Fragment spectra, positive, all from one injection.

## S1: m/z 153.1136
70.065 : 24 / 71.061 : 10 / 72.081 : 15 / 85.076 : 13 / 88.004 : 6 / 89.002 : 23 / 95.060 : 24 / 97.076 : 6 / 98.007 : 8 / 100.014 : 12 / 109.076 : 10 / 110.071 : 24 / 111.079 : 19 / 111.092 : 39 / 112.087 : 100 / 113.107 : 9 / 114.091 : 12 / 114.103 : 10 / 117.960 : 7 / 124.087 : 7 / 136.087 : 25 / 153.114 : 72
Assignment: Composition C7H13N4+; not identified further. Confidence 1.00. Elutes at 6.9 min.
Fragment ions: 153.114 C7H13N4+ (precursor); 136.087 C7H10N3+; 124.087 C6H10N3+; 114.103 C5H12N3+; 113.107 C6H13N2+; 112.087 C5H10N3+; 111.092 C6H11N2+; 110.071 C5H8N3+; 109.076 C6H9N2+; 97.076 C5H9N2+; 95.060 C5H7N2+; 85.076 C4H9N2+; 72.081 C4H10N+; 71.061 C3H7N2+; 70.065 C4H8N+

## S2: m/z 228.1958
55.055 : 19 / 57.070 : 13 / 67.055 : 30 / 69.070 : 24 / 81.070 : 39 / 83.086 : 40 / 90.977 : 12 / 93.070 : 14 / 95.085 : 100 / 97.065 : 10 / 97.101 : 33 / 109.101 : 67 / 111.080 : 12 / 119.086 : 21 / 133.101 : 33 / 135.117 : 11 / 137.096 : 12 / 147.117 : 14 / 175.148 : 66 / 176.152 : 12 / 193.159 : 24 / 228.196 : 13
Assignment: Composition C13H26NO2+; not identified further. Class: Fatty Acyls. Confidence 1.00. Elutes at 4.3 min.
Fragment ions: 228.196 C13H26NO2+ (precursor); 193.159 C13H21O+; 175.148 C13H19+; 147.117 C11H15+; 135.117 C10H15+; 133.101 C10H13+; 119.086 C9H11+; 111.080 C7H11O+; 109.101 C8H13+; 97.101 C7H13+; 97.065 C6H9O+; 95.085 C7H11+; 93.070 C7H9+; 83.086 C6H11+; 81.070 C6H9+; 69.070 C5H9+; 67.055 C5H7+; 57.070 C4H9+; 55.055 C4H7+

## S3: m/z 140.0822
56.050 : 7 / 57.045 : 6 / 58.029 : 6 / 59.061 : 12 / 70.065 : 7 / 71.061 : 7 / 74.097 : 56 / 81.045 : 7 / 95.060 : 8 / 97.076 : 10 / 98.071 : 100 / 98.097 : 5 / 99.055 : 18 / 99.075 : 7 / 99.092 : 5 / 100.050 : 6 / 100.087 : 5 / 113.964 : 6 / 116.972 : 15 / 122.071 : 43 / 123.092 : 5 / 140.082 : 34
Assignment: Likely formula C6H9N3O ([M+H]+, ion C6H10N3O+). Confidence 0.91. Elutes at 7.0 min.
Fragment ions: 140.082 C6H10N3O+ (precursor); 122.071 C6H8N3+; 100.050 C3H6N3O+; 99.055 C4H7N2O+; 98.071 C4H8N3+; 97.076 C5H9N2+; 95.060 C5H7N2+; 81.045 C4H5N2+; 71.061 C3H7N2+; 70.065 C4H8N+; 59.061 C2H7N2+; 58.029 C2H4NO+; 57.045 C2H5N2+; 56.050 C3H6N+

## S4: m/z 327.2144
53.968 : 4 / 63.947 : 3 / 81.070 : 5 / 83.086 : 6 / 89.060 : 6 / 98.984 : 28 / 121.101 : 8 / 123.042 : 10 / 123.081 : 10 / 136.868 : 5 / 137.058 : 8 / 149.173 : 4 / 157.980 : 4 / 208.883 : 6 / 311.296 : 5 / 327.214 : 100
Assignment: Likely formula C16H32O5 ([M+Na]+, ion C16H32NaO5+). This ion alone may not settle the call. Confidence 0.91. Elutes at 4.9 min.
Fragment ions: 327.214 C16H32NaO5+ (precursor); 137.058 C6H10NaO2+; 123.081 C8H11O+; 123.042 C5H8NaO2+; 121.101 C9H13+; 89.060 C4H9O2+; 83.086 C6H11+; 81.070 C6H9+

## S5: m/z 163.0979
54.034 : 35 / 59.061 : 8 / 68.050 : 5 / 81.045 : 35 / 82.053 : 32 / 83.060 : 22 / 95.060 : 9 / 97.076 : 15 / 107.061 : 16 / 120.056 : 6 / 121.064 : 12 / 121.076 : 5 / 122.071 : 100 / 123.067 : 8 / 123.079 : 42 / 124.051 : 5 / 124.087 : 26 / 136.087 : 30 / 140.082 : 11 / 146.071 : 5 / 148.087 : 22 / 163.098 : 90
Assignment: Composition C8H11N4+; not identified further. Confidence 1.00. Elutes at 7.0 min.
Fragment ions: 163.098 C8H11N4+ (precursor); 146.071 C8H8N3+; 136.087 C7H10N3+; 124.087 C6H10N3+; 123.079 C6H9N3+•; 123.067 C5H7N4+; 122.071 C6H8N3+; 121.076 C7H9N2+; 121.064 C6H7N3+•; 120.056 C6H6N3+; 107.061 C6H7N2+; 97.076 C5H9N2+; 95.060 C5H7N2+; 83.060 C4H7N2+; 81.045 C4H5N2+; 68.050 C4H6N+; 59.061 C2H7N2+; 54.034 C3H4N+

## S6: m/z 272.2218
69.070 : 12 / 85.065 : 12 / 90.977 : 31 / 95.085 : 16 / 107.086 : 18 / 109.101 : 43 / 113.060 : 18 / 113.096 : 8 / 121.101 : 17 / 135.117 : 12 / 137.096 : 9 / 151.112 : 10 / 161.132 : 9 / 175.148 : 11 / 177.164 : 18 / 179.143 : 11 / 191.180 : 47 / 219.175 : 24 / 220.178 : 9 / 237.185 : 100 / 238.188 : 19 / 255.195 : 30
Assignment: Composition C15H30NO3+; not identified further. Confidence 1.00. Elutes at 4.5 min.
Fragment ions: 255.195 C15H27O3+; 237.185 C15H25O2+; 219.175 C15H23O+; 191.180 C14H23+; 179.143 C12H19O+; 177.164 C13H21+; 175.148 C13H19+; 161.132 C12H17+; 137.096 C9H13O+; 135.117 C10H15+; 121.101 C9H13+; 113.096 C7H13O+; 113.060 C6H9O2+; 109.101 C8H13+; 107.086 C8H11+; 95.085 C7H11+; 85.065 C5H9O+; 69.070 C5H9+

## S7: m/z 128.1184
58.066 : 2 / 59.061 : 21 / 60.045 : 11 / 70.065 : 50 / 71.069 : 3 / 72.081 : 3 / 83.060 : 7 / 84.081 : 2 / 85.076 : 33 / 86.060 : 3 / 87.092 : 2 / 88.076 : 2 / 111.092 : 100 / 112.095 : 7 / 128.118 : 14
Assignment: Composition C6H14N3+; not identified further. Confidence 1.00. Elutes at 7.1 min.
Fragment ions: 128.118 C6H14N3+ (precursor); 111.092 C6H11N2+; 85.076 C4H9N2+; 83.060 C4H7N2+; 70.065 C4H8N+; 59.061 C2H7N2+
Structure candidates for C6H13N3 [M+H]+, most likely first: 2-(2-methyl-4,5-dihydroimidazol-1-yl)ethanamine, CC1=NCCN1CCN, p=0.10; something else, p=0.90

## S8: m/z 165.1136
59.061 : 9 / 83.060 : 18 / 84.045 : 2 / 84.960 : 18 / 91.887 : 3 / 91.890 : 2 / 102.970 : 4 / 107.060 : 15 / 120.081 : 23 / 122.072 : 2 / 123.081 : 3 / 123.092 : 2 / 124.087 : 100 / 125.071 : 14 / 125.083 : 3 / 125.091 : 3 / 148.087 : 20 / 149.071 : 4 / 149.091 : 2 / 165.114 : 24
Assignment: Composition C8H13N4+; not identified further. Confidence 1.00. Elutes at 6.5 min.
Fragment ions: 165.114 C8H13N4+ (precursor); 148.087 C8H10N3+; 124.087 C6H10N3+; 107.060 C6H7N2+; 83.060 C4H7N2+; 59.061 C2H7N2+

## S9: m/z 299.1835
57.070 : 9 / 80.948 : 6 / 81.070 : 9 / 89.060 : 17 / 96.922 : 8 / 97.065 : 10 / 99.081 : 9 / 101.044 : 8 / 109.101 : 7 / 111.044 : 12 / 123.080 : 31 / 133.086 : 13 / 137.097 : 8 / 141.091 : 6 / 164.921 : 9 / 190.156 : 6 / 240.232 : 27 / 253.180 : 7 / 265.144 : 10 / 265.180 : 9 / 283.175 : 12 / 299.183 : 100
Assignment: Likely formula C14H28O5 ([M+Na]+, ion C14H28NaO5+). Class: Fatty Acyls. This ion alone may not settle the call. Confidence 0.92. Elutes at 4.2 min.
Fragment ions: 299.183 C14H28NaO5+ (precursor); 141.091 C8H13O2+; 137.097 C9H13O+; 133.086 C6H13O3+; 123.080 C8H11O+; 111.044 C6H7O2+; 109.101 C8H13+; 99.081 C6H11O+; 97.065 C6H9O+; 89.060 C4H9O2+; 81.070 C6H9+; 57.070 C4H9+

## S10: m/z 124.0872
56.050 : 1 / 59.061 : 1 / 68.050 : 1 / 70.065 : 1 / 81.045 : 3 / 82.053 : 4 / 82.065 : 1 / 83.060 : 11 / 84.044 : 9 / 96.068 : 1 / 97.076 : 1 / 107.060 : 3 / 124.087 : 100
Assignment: Composition C6H10N3+; not identified further. Confidence 0.96. Elutes at 7.0 min.
Fragment ions: 124.087 C6H10N3+ (precursor); 107.060 C6H7N2+; 97.076 C5H9N2+; 83.060 C4H7N2+; 82.065 C5H8N+; 81.045 C4H5N2+; 70.065 C4H8N+; 68.050 C4H6N+; 59.061 C2H7N2+; 56.050 C3H6N+

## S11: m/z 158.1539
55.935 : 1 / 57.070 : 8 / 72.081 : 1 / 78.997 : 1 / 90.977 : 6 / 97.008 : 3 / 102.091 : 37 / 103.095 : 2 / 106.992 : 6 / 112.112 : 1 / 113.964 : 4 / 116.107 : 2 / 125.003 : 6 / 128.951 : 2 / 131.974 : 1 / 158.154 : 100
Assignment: Composition C9H20NO+; not identified further. Confidence 1.00. Elutes at 4.2 min.
Fragment ions: 158.154 C9H20NO+ (precursor); 116.107 C6H14NO+; 102.091 C5H12NO+; 57.070 C4H9+

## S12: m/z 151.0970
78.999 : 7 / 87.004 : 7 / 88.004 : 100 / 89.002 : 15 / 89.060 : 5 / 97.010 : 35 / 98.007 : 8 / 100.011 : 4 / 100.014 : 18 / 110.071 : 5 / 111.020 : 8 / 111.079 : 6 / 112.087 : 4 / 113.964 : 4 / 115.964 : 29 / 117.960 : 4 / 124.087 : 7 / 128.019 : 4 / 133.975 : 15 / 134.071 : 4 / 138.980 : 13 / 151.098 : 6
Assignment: No confident match or formula. Elutes at 6.5 min.

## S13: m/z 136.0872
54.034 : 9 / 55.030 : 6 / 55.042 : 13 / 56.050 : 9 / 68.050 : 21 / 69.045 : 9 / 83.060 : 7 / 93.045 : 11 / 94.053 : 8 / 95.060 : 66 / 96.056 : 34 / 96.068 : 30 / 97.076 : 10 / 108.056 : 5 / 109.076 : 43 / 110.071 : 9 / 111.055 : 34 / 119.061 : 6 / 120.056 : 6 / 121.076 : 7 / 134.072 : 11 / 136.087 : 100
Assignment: Composition C7H10N3+; not identified further. Confidence 0.94. Elutes at 7.1 min.
Fragment ions: 136.087 C7H10N3+ (precursor); 120.056 C6H6N3+; 119.061 C7H7N2+; 110.071 C5H8N3+; 109.076 C6H9N2+; 108.056 C5H6N3+; 97.076 C5H9N2+; 96.056 C4H6N3+; 95.060 C5H7N2+; 94.053 C5H6N2+•; 93.045 C5H5N2+; 83.060 C4H7N2+; 69.045 C3H5N2+; 68.050 C4H6N+; 56.050 C3H6N+; 55.030 C2H3N2+; 54.034 C3H4N+

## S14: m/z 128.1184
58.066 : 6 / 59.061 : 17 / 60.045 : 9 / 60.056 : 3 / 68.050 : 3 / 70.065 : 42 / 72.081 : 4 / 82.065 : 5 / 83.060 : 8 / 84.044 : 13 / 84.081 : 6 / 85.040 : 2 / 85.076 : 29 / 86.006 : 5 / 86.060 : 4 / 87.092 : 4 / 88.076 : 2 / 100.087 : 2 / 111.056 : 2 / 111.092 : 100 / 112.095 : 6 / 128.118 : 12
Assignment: Composition C6H14N3+; not identified further. Confidence 1.00. Elutes at 6.7 min.
Fragment ions: 128.118 C6H14N3+ (precursor); 111.092 C6H11N2+; 85.076 C4H9N2+; 84.081 C5H10N+; 83.060 C4H7N2+; 82.065 C5H8N+; 72.081 C4H10N+; 70.065 C4H8N+; 59.061 C2H7N2+; 58.066 C3H8N+
Structure candidates for C6H13N3 [M+H]+, most likely first: 2-(2-methyl-4,5-dihydroimidazol-1-yl)ethanamine, CC1=NCCN1CCN, p=0.10; something else, p=0.90

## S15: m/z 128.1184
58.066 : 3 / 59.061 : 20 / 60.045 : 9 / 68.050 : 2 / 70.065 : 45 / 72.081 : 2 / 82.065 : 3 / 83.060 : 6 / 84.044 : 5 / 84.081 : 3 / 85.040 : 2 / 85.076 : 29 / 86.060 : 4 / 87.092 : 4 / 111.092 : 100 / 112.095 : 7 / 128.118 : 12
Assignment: Composition C6H14N3+; not identified further. Confidence 1.00. Elutes at 6.9 min.
Fragment ions: 128.118 C6H14N3+ (precursor); 111.092 C6H11N2+; 85.076 C4H9N2+; 83.060 C4H7N2+; 70.065 C4H8N+; 59.061 C2H7N2+
Structure candidates for C6H13N3 [M+H]+, most likely first: 2-(2-methyl-4,5-dihydroimidazol-1-yl)ethanamine, CC1=NCCN1CCN, p=0.10; something else, p=0.90

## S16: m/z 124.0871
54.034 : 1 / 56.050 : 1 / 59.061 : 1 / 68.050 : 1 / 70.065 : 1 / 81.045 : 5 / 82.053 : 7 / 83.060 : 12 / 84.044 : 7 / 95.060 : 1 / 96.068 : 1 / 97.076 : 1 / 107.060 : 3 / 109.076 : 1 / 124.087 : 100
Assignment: Composition C6H10N3+; not identified further. Confidence 1.00. Elutes at 7.2 min.
Fragment ions: 124.087 C6H10N3+ (precursor); 107.060 C6H7N2+; 97.076 C5H9N2+; 95.060 C5H7N2+; 83.060 C4H7N2+; 81.045 C4H5N2+; 70.065 C4H8N+; 68.050 C4H6N+; 59.061 C2H7N2+; 56.050 C3H6N+; 54.034 C3H4N+

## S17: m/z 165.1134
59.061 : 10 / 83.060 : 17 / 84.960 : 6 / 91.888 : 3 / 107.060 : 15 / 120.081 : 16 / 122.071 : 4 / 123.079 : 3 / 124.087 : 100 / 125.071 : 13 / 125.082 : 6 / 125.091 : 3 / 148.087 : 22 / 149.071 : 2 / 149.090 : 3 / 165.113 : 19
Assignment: Composition C8H13N4+; not identified further. Confidence 1.00. Elutes at 6.7 min.
Fragment ions: 165.113 C8H13N4+ (precursor); 148.087 C8H10N3+; 125.082 C5H9N4+; 124.087 C6H10N3+; 107.060 C6H7N2+; 83.060 C4H7N2+; 59.061 C2H7N2+

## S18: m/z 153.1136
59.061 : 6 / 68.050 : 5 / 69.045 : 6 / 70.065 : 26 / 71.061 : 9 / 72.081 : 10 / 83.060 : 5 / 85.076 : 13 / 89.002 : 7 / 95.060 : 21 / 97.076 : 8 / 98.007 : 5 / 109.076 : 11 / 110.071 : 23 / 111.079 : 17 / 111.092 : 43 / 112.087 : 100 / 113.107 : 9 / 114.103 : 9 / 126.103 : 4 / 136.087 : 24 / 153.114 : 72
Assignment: Composition C7H13N4+; not identified further. Confidence 1.00. Elutes at 7.0 min.
Fragment ions: 153.114 C7H13N4+ (precursor); 136.087 C7H10N3+; 126.103 C6H12N3+; 114.103 C5H12N3+; 113.107 C6H13N2+; 112.087 C5H10N3+; 111.092 C6H11N2+; 110.071 C5H8N3+; 109.076 C6H9N2+; 97.076 C5H9N2+; 95.060 C5H7N2+; 85.076 C4H9N2+; 83.060 C4H7N2+; 72.081 C4H10N+; 71.061 C3H7N2+; 70.065 C4H8N+; 69.045 C3H5N2+; 68.050 C4H6N+; 59.061 C2H7N2+

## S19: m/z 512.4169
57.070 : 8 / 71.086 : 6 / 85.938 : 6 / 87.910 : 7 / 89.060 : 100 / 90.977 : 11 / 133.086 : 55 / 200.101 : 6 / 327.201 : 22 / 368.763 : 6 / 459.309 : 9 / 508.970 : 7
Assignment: Likely formula C26H54O8 ([M+NH4]+, ion C26H58NO8+). Class: Organooxygen compounds. Confidence 0.92. Elutes at 6.1 min.
Fragment ions: 327.201 C14H31O8+; 133.086 C6H13O3+; 89.060 C4H9O2+; 71.086 C5H11+; 57.070 C4H9+
Structure candidates for C26H54O8 [M+NH4]+, most likely first: Dodecylheptaglycol, CCCCCCCCCCCCOCCOCCOCCOCCOCCOCCOCCO, p=0.30; CCCCCCCCCCC(C)OCCOCCOCCOCCOCCOCCOCCO (in silico), p=0.05; something else, p=0.65

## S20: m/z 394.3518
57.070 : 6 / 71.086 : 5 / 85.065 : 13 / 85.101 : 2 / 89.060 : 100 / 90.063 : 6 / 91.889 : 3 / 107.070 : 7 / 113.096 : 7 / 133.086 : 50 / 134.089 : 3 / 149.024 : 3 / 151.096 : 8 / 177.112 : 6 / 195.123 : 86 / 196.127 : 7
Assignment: Likely formula C21H44O5 ([M+NH4]+, ion C21H48NO5+). Class: Organooxygen compounds. Confidence 0.97. Elutes at 6.3 min.
Fragment ions: 195.123 C8H19O5+; 151.096 C6H15O4+; 113.096 C7H13O+; 107.070 C4H11O3+; 85.065 C5H9O+; 71.086 C5H11+; 57.070 C4H9+
Structure candidates for C21H44O5 [M+NH4]+, most likely first: 2-[2-[2-(2-tridecoxyethoxy)ethoxy]ethoxy]ethanol, CCCCCCCCCCCCCOCCOCCOCCOCCO, p=0.13; 2-[2-[2-(2-tridecan-7-yloxyethoxy)ethoxy]ethoxy]ethanol, CCCCCCC(CCCCCC)OCCOCCOCCOCCO, p=0.06; CCCCCCCCCCCC(C)OCCOCCOCCOCCO (in silico), p=0.04; something else, p=0.77

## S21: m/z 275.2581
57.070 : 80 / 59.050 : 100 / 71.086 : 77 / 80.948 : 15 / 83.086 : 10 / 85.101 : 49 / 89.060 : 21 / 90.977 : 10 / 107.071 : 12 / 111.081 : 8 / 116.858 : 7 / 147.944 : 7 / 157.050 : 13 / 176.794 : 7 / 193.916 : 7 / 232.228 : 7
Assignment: Likely formula C16H34O3 ([M+H]+, ion C16H35O3+). Confidence 0.98. Elutes at 6.2 min.
Fragment ions: 111.081 C7H11O+; 107.071 C4H11O3+; 85.101 C6H13+; 83.086 C6H11+; 71.086 C5H11+; 59.050 C3H7O+; 57.070 C4H9+
Structure candidates for C16H34O3 [M+H]+, most likely first: 1-(1-decoxypropan-2-yloxy)propan-2-ol, CCCCCCCCCCOCC(C)OCC(C)O, p=0.36; 2-(2-dodecoxyethoxy)ethanol, CCCCCCCCCCCCOCCOCCO, p=0.08; 2-(2-decoxypropoxy)propan-1-ol, CCCCCCCCCCOC(C)COC(C)CO, p=0.04; something else, p=0.52

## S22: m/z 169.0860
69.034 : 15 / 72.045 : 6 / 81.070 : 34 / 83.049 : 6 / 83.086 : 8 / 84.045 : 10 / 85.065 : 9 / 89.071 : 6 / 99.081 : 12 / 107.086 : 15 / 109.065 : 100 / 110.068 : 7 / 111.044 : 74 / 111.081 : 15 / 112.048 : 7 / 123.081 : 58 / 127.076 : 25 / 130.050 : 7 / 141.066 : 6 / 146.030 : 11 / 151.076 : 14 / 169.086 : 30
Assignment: Likely formula C9H12O3 ([M+H]+, ion C9H13O3+). Confidence 0.93. Elutes at 6.1 min.
Fragment ions: 169.086 C9H13O3+ (precursor); 151.076 C9H11O2+; 127.076 C7H11O2+; 123.081 C8H11O+; 111.081 C7H11O+; 111.044 C6H7O2+; 109.065 C7H9O+; 107.086 C8H11+; 99.081 C6H11O+; 85.065 C5H9O+; 83.086 C6H11+; 83.049 C5H7O+; 81.070 C6H9+; 69.034 C4H5O+
Structure candidates for C9H12O3 [M+H]+, most likely first: 3-methyl-2-(3-oxobutyl)-2H-furan-5-one, CC(=O)CCC1OC(=O)C=C1C, p=0.40; 3,5-dimethyl-5-(2-oxopropyl)furan-2-one, CC(=O)CC1(C)C=C(C)C(=O)O1, p=0.10; CC(=O)CCC1=C(C)COC1=O (in silico), p=0.05; something else, p=0.45

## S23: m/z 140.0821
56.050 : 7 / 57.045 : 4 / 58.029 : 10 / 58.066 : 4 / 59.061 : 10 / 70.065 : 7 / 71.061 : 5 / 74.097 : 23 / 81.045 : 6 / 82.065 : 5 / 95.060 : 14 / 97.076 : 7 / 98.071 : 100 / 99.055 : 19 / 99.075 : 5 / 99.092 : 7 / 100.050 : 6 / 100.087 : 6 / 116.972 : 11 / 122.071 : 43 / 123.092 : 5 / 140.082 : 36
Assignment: Likely formula C6H9N3O ([M+H]+, ion C6H10N3O+). Class: Organonitrogen compounds. Confidence 0.95. Elutes at 7.1 min.
Fragment ions: 140.082 C6H10N3O+ (precursor); 122.071 C6H8N3+; 100.050 C3H6N3O+; 99.055 C4H7N2O+; 98.071 C4H8N3+; 97.076 C5H9N2+; 95.060 C5H7N2+; 82.065 C5H8N+; 81.045 C4H5N2+; 71.061 C3H7N2+; 70.065 C4H8N+; 59.061 C2H7N2+; 58.066 C3H8N+; 58.029 C2H4NO+; 56.050 C3H6N+

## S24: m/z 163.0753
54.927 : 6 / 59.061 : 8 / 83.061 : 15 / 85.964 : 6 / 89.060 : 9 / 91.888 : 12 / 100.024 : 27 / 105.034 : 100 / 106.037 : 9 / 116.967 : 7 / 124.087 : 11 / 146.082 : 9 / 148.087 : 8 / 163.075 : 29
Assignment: Composition C10H11O2+; not identified further. Confidence 0.99. Elutes at 5.8 min.
Fragment ions: 163.075 C10H11O2+ (precursor); 105.034 C7H5O+
Structure candidates, most likely first: Benzoylacetone, CC(=O)CC(=O)c1ccccc1 as [M+H]+, p=0.41; Allyl benzoate, C=CCOC(=O)c1ccccc1 as [M+H]+, p=0.06; 3-hydroxypropyl benzoate, O=C(OCCCO)c1ccccc1 as [M+H-H2O]+, p=0.03; something else, p=0.50

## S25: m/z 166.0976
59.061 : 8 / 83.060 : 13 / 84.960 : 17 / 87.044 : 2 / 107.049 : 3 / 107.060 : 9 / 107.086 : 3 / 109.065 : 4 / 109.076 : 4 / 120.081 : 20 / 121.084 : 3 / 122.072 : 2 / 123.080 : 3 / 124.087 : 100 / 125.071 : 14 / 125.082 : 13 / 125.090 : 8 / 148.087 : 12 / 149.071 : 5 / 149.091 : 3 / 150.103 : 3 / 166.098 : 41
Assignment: Likely formula C8H11N3O ([M+H]+, ion C8H12N3O+). Confidence 0.86. Elutes at 6.6 min.
Fragment ions: 166.098 C8H12N3O+ (precursor); 149.071 C8H9N2O+; 148.087 C8H10N3+; 125.071 C6H9N2O+; 124.087 C6H10N3+; 109.065 C7H9O+; 107.060 C6H7N2+; 83.060 C4H7N2+; 59.061 C2H7N2+
Structure candidates for C8H11N3O [M+H]+, most likely first: N-(2,5-dimethylpyrimidin-4-yl)acetamide, CC(=O)Nc1nc(C)ncc1C (in silico), p=0.09; CC(=O)Nc1cnc(C)nc1C (in silico), p=0.04; CC(=O)Nc1nc(C)cnc1C (in silico), p=0.04; something else, p=0.83

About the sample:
This injection: blank injection
